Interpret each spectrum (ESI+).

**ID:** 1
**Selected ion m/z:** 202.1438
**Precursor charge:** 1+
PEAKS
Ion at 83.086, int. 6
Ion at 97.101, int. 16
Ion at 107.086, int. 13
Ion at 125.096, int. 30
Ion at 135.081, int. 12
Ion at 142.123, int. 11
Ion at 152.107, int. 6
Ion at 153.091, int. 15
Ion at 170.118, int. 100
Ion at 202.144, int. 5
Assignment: Ion formula C10H20NO3+; adduct and structure open. (p = 1.00). It comes off at 310 s.
Annotated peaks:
- m/z 83.086 C6H11+ (loss of C4H9NO3)
- m/z 97.101 C7H13+ (loss of C3H7NO3)
- m/z 107.086 C8H11+ (loss of C2H9NO3)
- m/z 125.096 C8H13O+ (loss of C2H7NO2)
- m/z 135.081 C9H11O+ (loss of CH9NO2)
- m/z 142.123 C8H16NO+ (loss of C2H4O2)
- m/z 152.107 C9H14NO+ (loss of CH6O2)
- m/z 153.091 C9H13O2+ (loss of CH7NO)
- m/z 170.118 C9H16NO2+ (loss of CH4O)
- m/z 202.144 C10H20NO3+ precursor

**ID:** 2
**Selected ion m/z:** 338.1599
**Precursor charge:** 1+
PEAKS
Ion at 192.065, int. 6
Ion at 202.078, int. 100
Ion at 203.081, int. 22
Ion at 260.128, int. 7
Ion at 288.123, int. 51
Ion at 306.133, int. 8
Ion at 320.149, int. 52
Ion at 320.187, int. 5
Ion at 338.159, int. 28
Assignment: Ion formula probably C17H24NO6+. (p = 0.73). It comes off at 310 s.
Chance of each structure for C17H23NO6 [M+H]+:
- COC(=O)NC=CCCC(C)c1cc(O)c(C(=O)C(C)C)c(=O)o1 (11%)
- none of these (89%)
Annotated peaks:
- m/z 192.065 C10H10NO3+ (loss of C7H14O3)
- m/z 260.128 C15H18NO3+ (loss of C2H6O3)
- m/z 288.123 C16H18NO4+ (loss of CH6O2)
- m/z 306.133 C16H20NO5+ (loss of CH4O)
- m/z 320.149 C17H22NO5+ (loss of H2O)
- m/z 338.159 C17H24NO6+ precursor

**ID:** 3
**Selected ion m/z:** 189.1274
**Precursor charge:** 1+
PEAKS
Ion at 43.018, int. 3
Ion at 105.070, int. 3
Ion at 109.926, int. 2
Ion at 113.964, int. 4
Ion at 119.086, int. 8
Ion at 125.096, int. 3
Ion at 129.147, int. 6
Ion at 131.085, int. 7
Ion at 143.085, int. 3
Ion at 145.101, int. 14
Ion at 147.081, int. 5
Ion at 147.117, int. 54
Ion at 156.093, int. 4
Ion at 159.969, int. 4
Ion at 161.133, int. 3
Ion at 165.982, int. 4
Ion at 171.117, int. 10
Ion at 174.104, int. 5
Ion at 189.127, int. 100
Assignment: Ion formula C13H17O+; adduct and structure open. (p = 1.00). It comes off at 310 s.
Annotated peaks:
- m/z 43.018 C2H3O+ (loss of C11H14)
- m/z 105.070 C8H9+ (loss of C5H8O)
- m/z 119.086 C9H11+ (loss of C4H6O)
- m/z 125.096 C8H13O+ (loss of C5H4)
- m/z 131.085 C10H11+ (loss of C3H6O)
- m/z 143.085 C11H11+ (loss of C2H6O)
- m/z 145.101 C11H13+ (loss of C2H4O)
- m/z 147.081 C10H11O+ (loss of C3H6)
- m/z 147.117 C11H15+ (loss of C2H2O)
- m/z 161.133 C12H17+ (loss of CO)
- m/z 171.117 C13H15+ (loss of H2O)
- m/z 189.127 C13H17O+ precursor

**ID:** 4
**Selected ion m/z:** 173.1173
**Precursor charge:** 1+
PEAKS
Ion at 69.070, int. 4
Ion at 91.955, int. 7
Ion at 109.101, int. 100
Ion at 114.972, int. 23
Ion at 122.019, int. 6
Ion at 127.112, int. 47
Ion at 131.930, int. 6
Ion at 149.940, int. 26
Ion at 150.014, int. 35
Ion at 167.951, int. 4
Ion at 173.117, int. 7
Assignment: Ion C9H17O3+, likely [M+H]+ of C9H16O3; structure open. (p = 0.94). It comes off at 306 s.
Annotated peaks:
- m/z 69.070 C5H9+ (loss of C4H8O3)
- m/z 109.101 C8H13+ (loss of CH2O2 + H2O)
- m/z 127.112 C8H15O+ (loss of CH2O2)
- m/z 173.117 C9H17O3+ precursor

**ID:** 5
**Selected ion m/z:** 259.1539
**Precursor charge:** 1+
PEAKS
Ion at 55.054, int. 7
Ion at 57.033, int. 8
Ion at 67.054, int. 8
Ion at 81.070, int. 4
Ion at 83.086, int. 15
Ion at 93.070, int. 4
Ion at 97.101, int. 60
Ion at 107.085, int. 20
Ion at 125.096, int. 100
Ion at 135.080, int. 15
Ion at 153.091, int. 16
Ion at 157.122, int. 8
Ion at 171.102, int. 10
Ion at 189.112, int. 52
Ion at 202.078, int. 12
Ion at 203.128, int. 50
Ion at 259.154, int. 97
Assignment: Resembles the [M+H]+ spectrum of Diethyl 2-methyl-3-oxosuccinate (CCOC(=O)C(=O)C(C)C(=O)OCC, m/z 203.0914); the precursor differs by +C4H8. Likely C13H22O5, observed as [M+H]+. Treat the relationship as a lead only. It comes off at 311 s.
Annotated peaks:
- m/z 55.054 C4H7+
- m/z 57.033 C3H5O+
- m/z 67.054 C5H7+ (loss of C8H16O5)
- m/z 81.070 C6H9+ (loss of C7H14O5)
- m/z 83.086 C6H11+ (loss of C7H12O5)
- m/z 93.070 C7H9+ (loss of C6H14O5)
- m/z 97.101 C7H13+ (loss of C6H10O5)
- m/z 107.085 C8H11+ (loss of C5H12O5)
- m/z 125.096 C8H13O+ (loss of C5H10O4)
- m/z 135.080 C9H11O+ (loss of C4H12O4)
- m/z 153.091 C9H13O2+ (loss of C4H10O3)
- m/z 157.122 C9H17O2+ (loss of C4H6O3)
- m/z 203.128 C10H19O4+ (loss of C3H4O)
- m/z 259.154 C13H23O5+ precursor

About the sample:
Listed for the study as a whole: Synechococcus, environmental samples
Instrument: Orbitrap Exploris 480
Preparation in this study: Seawater DOM extracted by PPL SPE, mixed with Synechococcus methanol extract, redissolved in 50% methanol. Hypersil Gold C18 column, water/acetonitrile with 0.1% formic acid gradient, Orbitrap Exploris 480, HESI positive mode, MS2 DDA.
Sample: material: algal extract only; method: Pos mode, MS2, Orbitrap Exploris 480, C18
Data set: DOM Interlab Ring Trial LCMS - Lab 26
